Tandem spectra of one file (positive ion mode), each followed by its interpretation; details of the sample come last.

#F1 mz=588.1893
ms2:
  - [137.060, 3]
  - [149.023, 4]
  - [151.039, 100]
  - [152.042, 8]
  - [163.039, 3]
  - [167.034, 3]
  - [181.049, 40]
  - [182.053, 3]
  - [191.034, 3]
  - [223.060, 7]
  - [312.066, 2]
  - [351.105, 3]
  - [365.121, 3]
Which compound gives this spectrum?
Unassigned. It comes off at 2.6 min.

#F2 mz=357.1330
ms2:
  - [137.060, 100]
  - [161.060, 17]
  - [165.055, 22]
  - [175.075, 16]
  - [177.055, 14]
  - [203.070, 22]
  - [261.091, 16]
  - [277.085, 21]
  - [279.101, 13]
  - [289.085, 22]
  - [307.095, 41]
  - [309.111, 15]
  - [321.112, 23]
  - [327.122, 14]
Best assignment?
Ion formula C20H21O6+; adduct and structure open. Confidence 1.00. It comes off at 2.7 min.
Peaks: 161.060 C10H9O2+; 165.055 C9H9O3+; 175.075 C11H11O2+; 177.055 C10H9O3+; 203.070 C12H11O3+; 261.091 C18H13O2+ loss of C2H8O4; 277.085 C18H13O3+ loss of C2H8O3; 279.101 C18H15O3+ loss of C2H6O3; 289.085 C19H13O3+ loss of CH8O3; 307.095 C19H15O4+ loss of CH6O2; 309.111 C19H17O4+ loss of CH4O2; 321.112 C20H17O4+ loss of 2 H2O; 327.122 C19H19O5+ loss of CH2O

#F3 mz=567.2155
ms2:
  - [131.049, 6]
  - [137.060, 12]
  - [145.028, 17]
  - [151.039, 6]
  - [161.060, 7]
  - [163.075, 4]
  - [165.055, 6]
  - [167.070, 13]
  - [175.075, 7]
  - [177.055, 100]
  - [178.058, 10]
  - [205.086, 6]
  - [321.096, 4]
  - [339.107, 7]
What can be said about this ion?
No confident match or formula. It comes off at 2.8 min.

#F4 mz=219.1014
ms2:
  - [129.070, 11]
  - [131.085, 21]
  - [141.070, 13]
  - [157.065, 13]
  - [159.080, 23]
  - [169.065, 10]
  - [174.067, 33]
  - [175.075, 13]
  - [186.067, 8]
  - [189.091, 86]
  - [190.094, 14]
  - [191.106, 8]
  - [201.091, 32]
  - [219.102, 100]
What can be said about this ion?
Ion formula C13H15O3+; adduct and structure open. Confidence 1.00. It comes off at 2.5 min.
Peaks: 129.070 C10H9+ loss of C3H6O3; 131.085 C10H11+ loss of C3H4O3; 141.070 C11H9+ loss of C2H6O3; 157.065 C11H9O+ loss of C2H6O2; 159.080 C11H11O+ loss of C2H4O2; 169.065 C12H9O+ loss of CH6O2; 174.067 C11H10O2+•; 175.075 C11H11O2+ loss of C2H4O; 189.091 C12H13O2+ loss of CH2O; 191.106 C12H15O2+ loss of CO; 201.091 C13H13O2+ loss of H2O; 219.102 C13H15O3+ precursor

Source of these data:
Organism: Mus musculus
Instrument: Q Exactive
Study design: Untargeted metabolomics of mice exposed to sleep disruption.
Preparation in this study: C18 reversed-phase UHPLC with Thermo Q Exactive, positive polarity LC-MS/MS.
Treatment: sleep disruption (group not specified)
Strain: C57BL/6N
Method: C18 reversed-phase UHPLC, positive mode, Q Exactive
Project: ONR MouseStudy
MassIVE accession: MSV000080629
